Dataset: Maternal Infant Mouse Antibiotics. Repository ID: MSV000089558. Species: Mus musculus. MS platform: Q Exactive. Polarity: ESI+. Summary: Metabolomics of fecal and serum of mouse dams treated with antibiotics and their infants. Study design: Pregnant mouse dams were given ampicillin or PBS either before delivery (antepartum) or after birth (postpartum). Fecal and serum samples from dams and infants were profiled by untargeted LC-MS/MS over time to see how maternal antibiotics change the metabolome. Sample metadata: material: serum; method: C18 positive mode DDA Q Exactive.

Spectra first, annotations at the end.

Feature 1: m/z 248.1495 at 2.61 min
69.0703 <4>
85.0286 <19> C4H5O2+
99.0441 <4>
127.0391 <8> C6H7O3+
145.0497 <100> C6H9O4+
146.0530 <8>
185.1173 <1>
213.1123 <13> C11H17O4+ (H2O + NH3 lost)
214.1154 <1>
231.1230 <15> C11H19O5+ (NH3 lost)
232.1263 <2>
Feature 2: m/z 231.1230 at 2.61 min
57.0341 <2>
69.0703 <9> C5H9+
85.0286 <53> C4H5O2+
86.0319 <3>
99.0441 <9> C5H7O2+
109.0285 <1>
115.0755 <1>
117.0548 <2>
127.0391 <11> C6H7O3+
131.0341 <2>
137.0598 <2>
144.1386 <2>
145.0497 <100> C6H9O4+ (C5H10O lost)
146.0531 <6>
155.0704 <1>
173.0810 <1>
177.0911 <1>
181.1340 <1>
195.1018 <1>
213.1123 <8> C11H17O4+ (H2O lost)
214.1154 <1>
231.1229 <4> precursor
Feature 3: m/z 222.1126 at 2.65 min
58.0657 <52> C3H8N+
69.0702 <8> C5H9+
87.0442 <20> C4H7O2+
89.0484 <8>
91.0543 <15> C7H7+
93.0701 <17> C7H9+
101.0598 <7> C5H9O2+
113.9637 <8>
115.0392 <15> C5H7O3+
117.0431 <10>
119.0493 <55> C8H7O+
121.0649 <12> C8H9O+
126.1277 <7>
135.0443 <12> C8H7O2+ (C4H9NO lost)
141.9589 <14>
155.9749 <11>
163.0390 <8> C9H7O3+ (C3H9N lost)
165.0548 <24> C9H9O3+ (C3H7N lost)
177.0911 <8> C11H13O2+ (CH3NO lost)
178.1228 <45> C11H16NO+ (CO2 lost)
200.9723 <13>
222.1127 <100> precursor
Feature 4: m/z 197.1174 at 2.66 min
55.0184 <7> C3H3O+
67.0546 <24> C5H7+
79.0545 <7> C6H7+
81.0701 <18> C6H9+
83.0857 <8> C6H11+
91.0544 <41> C7H7+
93.0700 <15> C7H9+
95.0493 <6> C6H7O+
105.0700 <27> C8H9+ (C3H8O3 lost)
107.0857 <25> C8H11+ (C3H6O3 lost)
109.1014 <36> C8H13+ (C3H4O3 lost)
113.0598 <7> C6H9O2+ (C5H8O lost)
119.0857 <10> C9H11+ (C2H6O3 lost)
133.1013 <100> C10H13+ (CH2O2 + H2O lost)
134.1047 <11>
135.0804 <6> C9H11O+ (C2H6O2 lost)
143.0857 <9> C11H11+ (3 H2O lost)
151.1120 <35> C10H15O+ (CH2O2 lost)
161.0963 <20> C11H13O+ (2 H2O lost)
179.1070 <7> C11H15O2+ (H2O lost)
181.0858 <6> C10H13O3+ (CH4 lost)
197.1174 <6> precursor
Feature 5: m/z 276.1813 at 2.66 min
93.0700 <9> C7H9+
95.0856 <19> C7H11+
97.0649 <9> C6H9O+
101.0235 <15> C4H5O3+
109.1012 <11> C8H13+
111.0443 <10> C6H7O2+
119.0856 <74> C9H11+
123.0804 <18> C8H11O+
137.0962 <93> C9H13O+
147.0804 <12> C10H11O+
151.0755 <12> C9H11O2+
155.0705 <18>
165.0912 <36> C10H13O2+
169.0861 <9>
183.1016 <16> C10H15O3+ (C3H11NO2 lost)
201.1122 <86> C10H17O4+ (C3H9NO lost)
205.1225 <10> C13H17O2+ (H9NO3 lost)
223.1332 <13> C13H19O3+ (2 H2O + NH3 lost)
227.1278 <25> C12H19O4+ (CH7NO lost)
241.1436 <100> C13H21O4+ (H2O + NH3 lost)
259.0921 <49>
259.1542 <13> C13H23O5+ (NH3 lost)
Feature 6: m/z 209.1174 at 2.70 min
67.0546 <5> C5H7+
84.9599 <7>
95.0856 <21> C7H11+
105.0336 <32> C7H5O+
123.0805 <93> C8H11O+ (C4H6O2 lost)
124.0839 <7>
131.0857 <5> C10H11+ (C2H6O3 lost)
135.0805 <5> C9H11O+ (C3H6O2 lost)
141.0911 <60> C8H13O2+ (C4H4O lost)
145.1014 <5> C11H13+ (CH2O2 + H2O lost)
147.0806 <7> C10H11O+ (C2H6O2 lost)
149.0599 <57> C9H9O2+ (C3H8O lost)
149.0963 <7> C10H13O+ (C2H4O2 lost)
151.0392 <6> C8H7O3+ (C4H10 lost)
151.0755 <100> C9H11O2+ (C3H6O lost)
152.0788 <11>
163.1120 <7> C11H15O+ (CH2O2 lost)
165.0914 <10> C10H13O2+ (C2H4O lost)
168.0772 <5>
191.1066 <9> C12H15O2+ (H2O lost)
193.0860 <30> C11H13O3+ (CH4 lost)
209.1173 <46> precursor
Feature 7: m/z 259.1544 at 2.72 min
67.0546 <2>
69.0703 <9> C5H9+
81.0701 <15> C6H9+
93.0700 <4>
101.0234 <2>
109.0649 <22> C7H9O+
111.0442 <12> C6H7O2+
121.0650 <5> C8H9O+
127.0755 <12> C7H11O2+
137.0599 <100> C8H9O2+
138.0632 <9>
139.0755 <5> C8H11O2+
155.0704 <52> C8H11O3+
156.0737 <5>
167.0704 <4>
173.0810 <83> C8H13O4+ (C5H10O lost)
174.0844 <8>
185.0810 <7> C9H13O4+ (C4H10O lost)
225.1124 <9> C12H17O4+ (CH6O lost)
241.1436 <16> C13H21O4+ (H2O lost)
242.1469 <2>
259.1543 <4> precursor
Feature 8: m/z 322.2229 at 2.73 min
58.0657 <3>
81.0701 <4>
86.0966 <8>
95.0857 <3>
97.0649 <3>
99.0443 <3>
109.0649 <3>
123.1653 <2>
126.1278 <8>
127.0756 <4> C7H11O2+
137.0599 <41> C8H9O2+
138.0629 <5>
149.0553 <6>
155.0705 <48> C8H11O3+
156.0737 <5>
173.0810 <100> C8H13O4+
174.0845 <5>
217.0458 <3>
241.1437 <26> C13H21O4+ (C2H11NO2 lost)
242.1470 <3>
259.1542 <27> C13H23O5+ (C2H9NO lost)
315.7096 <3>
Feature 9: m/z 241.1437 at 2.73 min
85.0286 <11> C4H5O2+
101.0235 <17> C4H5O3+
109.0649 <9> C7H9O+
119.0858 <27> C9H11+
121.0650 <44> C8H9O+
123.0806 <9> C8H11O+
137.0597 <13> C8H9O2+
139.0756 <14> C8H11O2+
147.0806 <19> C10H11O+ (C3H10O3 lost)
149.0601 <12>
161.0963 <30> C11H13O+ (C2H8O3 lost)
165.0911 <12> C10H13O2+ (C3H8O2 lost)
167.0704 <17> C9H11O3+ (C4H10O lost)
179.1067 <14> C11H15O2+ (C2H6O2 lost)
185.0811 <22> C9H13O4+ (C4H8 lost)
187.1118 <17> C13H15O+ (3 H2O lost)
189.0911 <46> C12H13O2+ (CH8O2 lost)
205.1226 <27> C13H17O2+ (2 H2O lost)
207.1018 <77> C12H15O3+ (CH6O lost)
223.1330 <15> C13H19O3+ (H2O lost)
225.1124 <100> C12H17O4+ (CH4 lost)
241.1431 <17> precursor
Feature 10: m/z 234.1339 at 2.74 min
69.0703 <11> C5H9+
73.0287 <7> C3H5O2+
85.0286 <45> C4H5O2+
119.0857 <53> C9H11+
120.0890 <8>
121.0650 <7> C8H9O+
131.0341 <100> C5H7O4+
132.0376 <8>
137.0963 <29> C9H13O+ (CH7NO4 lost)
138.0996 <7>
147.0806 <14>
151.1118 <6>
155.0705 <7> C8H11O3+ (C2H9NO2 lost)
159.0654 <11> C7H11O4+ (C3H9NO lost)
165.0912 <33>
173.0811 <6> C8H13O4+ (C2H7NO lost)
175.1120 <13>
193.1225 <9>
197.1174 <12>
199.0965 <9> C10H15O4+ (H2O + NH3 lost)
217.1073 <35> C10H17O5+ (NH3 lost)
217.1227 <31>
Feature 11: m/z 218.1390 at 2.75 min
67.0546 <2>
83.0857 <1>
91.0543 <3>
93.0700 <3>
95.0856 <6> C7H11+
101.0234 <11> C4H5O3+
109.1013 <5> C8H13+
119.0857 <39> C9H11+ (CH9NO4 lost)
120.0890 <4>
137.0963 <51> C9H13O+ (CH7NO3 lost)
138.0996 <5>
147.0806 <4>
155.1068 <5> C9H15O2+ (CH5NO2 lost)
165.0912 <8> C10H13O2+ (2 H2O + NH3 lost)
183.1017 <11> C10H15O3+ (H2O + NH3 lost)
184.1052 <1>
201.1122 <100> C10H17O4+ (NH3 lost)
202.1156 <12>
Feature 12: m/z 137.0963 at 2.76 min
55.0184 <17> C3H3O+ (C6H10 lost)
55.0548 <4> C4H7+ (C5H6O lost)
67.0547 <39> C5H7+ (C4H6O lost)
69.0339 <5> C4H5O+ (C5H8 lost)
69.0703 <4> C5H9+ (C4H4O lost)
72.9375 <3>
79.0545 <8> C6H7+ (C3H6O lost)
81.0702 <24> C6H9+ (C3H4O lost)
91.0543 <76> C7H7+ (C2H6O lost)
93.0700 <71> C7H9+ (C2H4O lost)
94.0734 <7>
95.0493 <6> C6H7O+ (C3H6 lost)
95.0856 <32> C7H11+ (C2H2O lost)
109.0651 <6> C7H9O+ (C2H4 lost)
109.1013 <27> C8H13+ (CO lost)
110.1047 <3>
113.9640 <7>
119.0857 <65> C9H11+ (H2O lost)
120.0890 <5>
121.0649 <5> C8H9O+ (CH4 lost)
128.9510 <5>
137.0963 <100> precursor
Feature 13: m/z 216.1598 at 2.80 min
57.0704 <2>
72.0447 <3>
79.0545 <3>
107.0857 <7> C8H11+
109.1014 <2>
119.0857 <3>
124.1123 <18> C8H14N+ (C3H8O3 lost)
125.0963 <3>
125.1156 <2>
135.0806 <3>
137.0963 <4>
151.0756 <2>
152.1072 <17> C9H14NO+ (C2H8O2 lost)
153.0912 <3>
153.1105 <2>
165.0912 <1>
170.1177 <28> C9H16NO2+ (C2H6O lost)
170.1541 <5> C10H20NO+ (CH2O2 lost)
171.1211 <3>
198.1490 <100> C11H20NO2+ (H2O lost)
199.1524 <13>
201.1122 <5>
Feature 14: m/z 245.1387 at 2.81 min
79.0545 <12> C6H7+
81.0701 <22> C6H9+
85.0286 <2>
95.0856 <26> C7H11+
96.0889 <2>
101.0234 <3>
105.0700 <12> C8H9+
113.0598 <2>
123.0805 <100> C8H11O+
124.0838 <8>
133.0650 <2>
141.0912 <26> C8H13O2+
142.0945 <2>
151.0756 <40> C9H11O2+ (C3H10O3 lost)
152.0789 <4>
169.0861 <19> C9H13O3+ (C3H8O2 lost)
170.0894 <2>
187.0966 <26> C9H15O4+ (C3H6O lost)
188.0999 <3>
209.1173 <4> C12H17O3+ (2 H2O lost)
227.1280 <49> C12H19O4+ (H2O lost)
228.1314 <7>
Feature 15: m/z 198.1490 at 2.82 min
58.0657 <26>
71.0495 <47> C4H7O+
74.0967 <24>
79.0545 <45> C6H7+
81.0701 <28> C6H9+
93.0700 <44> C7H9+
95.0856 <31> C7H11+
97.0648 <29> C6H9O+
107.0856 <55> C8H11+ (C3H9NO2 lost)
119.0857 <27> C9H11+ (C2H9NO2 lost)
123.0807 <39> C8H11O+ (C3H9NO lost)
124.1123 <84>
128.9508 <89>
135.0805 <24> C9H11O+ (C2H9NO lost)
135.1170 <36> C10H15+ (CH5NO2 lost)
137.0962 <26> C9H13O+ (C2H7NO lost)
139.0754 <73> C8H11O2+ (C3H9N lost)
152.1073 <41> C9H14NO+ (C2H6O lost)
158.9615 <33>
170.1177 <100> C9H16NO2+ (C2H4 lost)
179.1069 <24>
198.1490 <69> precursor
Feature 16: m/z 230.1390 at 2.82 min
81.0701 <3>
99.0441 <7> C5H7O2+
107.0855 <3>
109.0285 <2>
109.0648 <5> C7H9O+
117.0699 <4>
127.0391 <6> C6H7O3+
131.0857 <5> C10H11+ (CH9NO4 lost)
135.0806 <27> C9H11O+ (C2H9NO3 lost)
136.0838 <3>
137.0599 <11> C8H9O2+ (C3H11NO2 lost)
144.1385 <2>
145.0497 <4>
149.0963 <14> C10H13O+ (CH7NO3 lost)
153.0911 <4>
167.1068 <4>
177.0911 <100> C11H13O2+ (2 H2O + NH3 lost)
178.0944 <12>
195.1017 <44> C11H15O3+ (H2O + NH3 lost)
196.1050 <6>
213.1122 <37> C11H17O4+ (NH3 lost)
214.1158 <5>
Feature 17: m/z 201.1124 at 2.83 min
81.0701 <10> C6H9+
95.0856 <25> C7H11+
105.0700 <23> C8H9+ (C2H8O4 lost)
107.0857 <12> C8H11+ (C2H6O4 lost)
109.1012 <12> C8H13+ (C2H4O4 lost)
111.0441 <10> C6H7O2+ (C4H10O2 lost)
115.9794 <8>
119.0856 <18> C9H11+ (CH6O4 lost)
123.0805 <100> C8H11O+ (C2H6O3 lost)
124.0839 <8>
131.9743 <28>
133.0652 <8> C9H9O+ (CH8O3 lost)
137.0963 <33> C9H13O+ (CH2O2 + H2O lost)
149.0964 <14>
151.0755 <99> C9H11O2+ (CH6O2 lost)
152.0789 <11>
159.9694 <13>
165.0911 <38> C10H13O2+ (2 H2O lost)
167.1069 <17>
183.1015 <14> C10H15O3+ (H2O lost)
185.1175 <10>
201.1122 <14> precursor
Feature 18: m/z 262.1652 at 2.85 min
69.0702 <2>
71.0495 <3>
79.0544 <1>
95.0492 <2>
113.0597 <36> C6H9O2+
114.0631 <2>
123.0441 <10> C7H7O2+
141.0547 <54> C7H9O3+
142.0581 <4>
159.0653 <100> C7H11O4+
160.0686 <8>
227.1279 <14> C12H19O4+ (H2O + NH3 lost)
228.1314 <2>
245.1385 <18> C12H21O5+ (NH3 lost)
246.1418 <3>
Feature 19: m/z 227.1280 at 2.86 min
67.0547 <6> C5H7+
69.0703 <31> C5H9+
71.0495 <10> C4H7O+
81.0702 <4> C6H9+
90.9767 <4>
95.0492 <8> C6H7O+
95.0856 <5> C7H11+
113.0598 <86> C6H9O2+
114.0631 <4>
123.0442 <10> C7H7O2+
123.0805 <8> C8H11O+
141.0548 <57> C7H9O3+ (C5H10O lost)
142.0582 <5>
147.1170 <4> C11H15+ (CH4O4 lost)
149.0600 <4> C9H9O2+ (C3H10O2 lost)
151.0755 <5> C9H11O2+ (C3H8O2 lost)
159.0654 <100> C7H11O4+ (C5H8 lost)
160.0687 <7>
191.1067 <5> C12H15O2+ (2 H2O lost)
193.1224 <4>
209.1174 <5> C12H17O3+ (H2O lost)
227.1280 <56> precursor
Feature 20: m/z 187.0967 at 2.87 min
67.0546 <2>
79.0545 <9> C6H7+
81.0701 <17> C6H9+
82.0734 <1>
95.0856 <32> C7H11+ (C2H4O4 lost)
96.0890 <2>
97.0649 <3>
105.0700 <13> C8H9+ (CH6O4 lost)
106.0734 <1>
123.0806 <100> C8H11O+ (CH2O2 + H2O lost)
124.0839 <9>
125.0598 <3>
133.0649 <2>
141.0911 <10> C8H13O2+ (CH2O2 lost)
151.0755 <39> C9H11O2+ (2 H2O lost)
152.0789 <4>
169.0861 <18> C9H13O3+ (H2O lost)
170.0894 <2>
187.0966 <7> precursor
Feature 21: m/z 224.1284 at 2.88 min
58.0656 <11>
79.0545 <13> C6H7+
93.0700 <39> C7H9+
113.9638 <12>
121.0650 <20> C8H9O+
121.1014 <22> C9H13+
123.0806 <9> C8H11O+
139.0757 <7> C8H11O2+ (C4H7NO lost)
141.9590 <11>
155.9748 <11>
161.0962 <8> C11H13O+ (CH5NO2 lost)
163.1119 <52> C11H15O+ (CH3NO2 lost)
164.1154 <11>
165.0548 <39> C9H9O3+ (C3H9N lost)
167.0702 <7> C9H11O3+ (C3H7N lost)
179.1068 <11> C11H15O2+ (CH3NO lost)
181.1224 <19> C11H17O2+ (HNCO lost)
189.0910 <11> C12H13O2+ (H2O + NH3 lost)
200.9727 <7>
205.1226 <25>
207.1018 <19> C12H15O3+ (NH3 lost)
224.1284 <100> precursor
Feature 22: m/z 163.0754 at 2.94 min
55.0548 <3>
57.0704 <9>
67.0546 <2>
72.0812 <2>
79.0545 <3>
89.0599 <8>
93.0700 <3>
99.1042 <2>
100.0246 <1>
101.0961 <2>
105.0336 <100> C7H5O+ (C3H6O lost)
106.0369 <6>
107.0704 <2>
107.0856 <3>
116.0708 <13>
116.9518 <1>
119.0859 <2>
119.9752 <2>
121.1011 <4>
123.0804 <3>
145.1018 <2>
163.0756 <26> precursor
Feature 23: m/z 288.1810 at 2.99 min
67.0547 <21> C5H7+
79.0545 <12> C6H7+
85.0286 <26> C4H5O2+
90.9768 <17>
93.0700 <14> C7H9+
95.0857 <5> C7H11+
97.0650 <6> C6H9O+
101.0235 <49> C4H5O3+
103.0543 <5> C8H7+
105.0700 <5> C8H9+
107.0493 <10> C7H7O+
111.0806 <10> C7H11O+
121.0650 <72> C8H9O+
137.0961 <5> C9H13O+
139.0756 <52> C8H11O2+
149.0600 <44> C9H9O2+
167.0705 <79>
185.0811 <100> C9H13O4+
186.0844 <5>
253.1438 <44> C14H21O4+ (H2O + NH3 lost)
254.1468 <4>
271.1546 <12> C14H23O5+ (NH3 lost)
Feature 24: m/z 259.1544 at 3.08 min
69.0703 <7> C5H9+
81.0701 <11> C6H9+
85.0650 <7> C5H9O+
93.0700 <5> C7H9+
109.0650 <17> C7H9O+
119.0857 <14> C9H11+
127.0755 <74> C7H11O2+
128.0788 <5>
137.0599 <34> C8H9O2+
137.0963 <21> C9H13O+
139.0755 <10> C8H11O2+
155.0704 <56> C8H11O3+
156.0737 <6>
167.0706 <5>
173.0810 <100> C8H13O4+ (C5H10O lost)
174.0845 <9>
201.1124 <11> C10H17O4+ (C3H6O lost)
213.0800 <10>
231.0907 <6>
241.1436 <20> C13H21O4+ (H2O lost)
243.1231 <15> C12H19O5+ (CH4 lost)
259.1543 <9> precursor
Feature 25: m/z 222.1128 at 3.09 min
58.0657 <47> C3H8N+
91.0544 <19> C7H7+
93.0700 <28> C7H9+
109.0649 <15> C7H9O+
113.9639 <11>
119.0493 <52> C8H7O+
121.0649 <14> C8H9O+
135.0440 <12> C8H7O2+ (C4H9NO lost)
137.0599 <10> C8H9O2+ (C4H7NO lost)
137.0961 <10> C9H13O+ (C3H3NO2 lost)
141.9587 <20>
147.0806 <19> C10H11O+ (C2H5NO2 lost)
149.0963 <13> C10H13O+ (C2H3NO2 lost)
155.9749 <11>
163.0392 <12> C9H7O3+ (C3H9N lost)
165.0547 <26> C9H9O3+ (C3H7N lost)
165.0912 <12> C10H13O2+ (C2H3NO lost)
167.1068 <9> C10H15O2+ (C2HNO lost)
178.1228 <54> C11H16NO+ (CO2 lost)
200.9723 <10>
205.1225 <23>
222.1127 <100> precursor

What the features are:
1 (248.1495): Ion C11H22NO5+, likely [M+NH4]+ of C11H18O5; structure open. Confidence 0.99.
Candidates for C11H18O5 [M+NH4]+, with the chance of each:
3-(2-tert-butyl-6-oxo-1,3-dioxan-4-yl)propanoic acid, CC(C)(C)C1OC(=O)CC(CCC(=O)O)O1 (16%)
not listed (84%)
2 (231.1230): Composition C11H19O5+; not identified further. Confidence 0.98.
3 (222.1126): Composition C12H16NO3+; not identified further.
4 (197.1174): Composition C11H17O3+; not identified further.
Candidates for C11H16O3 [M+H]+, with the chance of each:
Loliolide, CC1(C)CC(O)CC2(C)OC(=O)C=C12 (27%)
1-oxacyclododec-9-ene-2,12-dione, O=C1CC=CCCCCCCC(=O)O1 (4%)
not listed (69%)
5 (276.1813): Ion C13H26NO5+, likely [M+NH4]+ of C13H22O5; structure open.
6 (209.1174): Composition C12H17O3+; not identified further.
7 (259.1544): Composition C13H23O5+; not identified further. Confidence 0.99.
8 (322.2229): Composition C15H32NO6+; not identified further. Confidence 0.92.
9 (241.1437): Composition C13H21O4+; not identified further. Confidence 0.92.
10 (234.1339): Ion C10H20NO5+, likely [M+NH4]+ of C10H16O5; structure open. Confidence 0.99.
11 (218.1390): Composition C10H20NO4+; not identified further. Confidence 1.00.
12 (137.0963): Composition C9H13O+; not identified further. Confidence 0.99.
13 (216.1598): Ion C11H22NO3+, likely [M+H]+ of C11H21NO3; structure open. Confidence 0.96.
Candidates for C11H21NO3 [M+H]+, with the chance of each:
9-(ethylamino)-9-oxononanoic acid, CCNC(=O)CCCCCCCC(=O)O (in silico) (8%)
CN(C)C(=O)CCCCCCCC(=O)O (in silico) (4%)
not listed (88%)
14 (245.1387): Composition C12H21O5+; not identified further. Confidence 1.00.
15 (198.1490): Composition C11H20NO2+; not identified further.
16 (230.1390): Ion C11H20NO4+, likely [M+NH4]+ of C11H16O4; structure open. Confidence 0.99.
Candidates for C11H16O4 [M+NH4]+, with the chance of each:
3-(2-methyl-5-oxooxolan-2-yl)hexane-2,5-dione, CC(=O)CC(C(C)=O)C1(C)CCC(=O)O1 (8%)
CC(=O)CCCC(=O)C1(C)CCC(=O)O1 (in silico) (7%)
not listed (85%)
17 (201.1124): Composition C10H17O4+; not identified further.
18 (262.1652): Ion C12H24NO5+, likely [M+NH4]+ of C12H20O5; structure open.
19 (227.1280): Composition C12H19O4+; not identified further.
20 (187.0967): Composition C9H15O4+; not identified further. Confidence 1.00.
21 (224.1284): Composition C12H18NO3+; not identified further. Confidence 0.99.
22 (163.0754): Composition C10H11O2+; not identified further. Confidence 1.00.
Candidates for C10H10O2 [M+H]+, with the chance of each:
Benzoylacetone, CC(=O)CC(=O)c1ccccc1 (29%)
Allyl benzoate, C=CCOC(=O)c1ccccc1 (10%)
not listed (61%)
23 (288.1810): Ion C14H26NO5+, likely [M+NH4]+ of C14H22O5; structure open. Confidence 0.98.
24 (259.1544): Composition C13H23O5+; not identified further.
25 (222.1128): Composition C12H16NO3+; not identified further. Confidence 1.00.
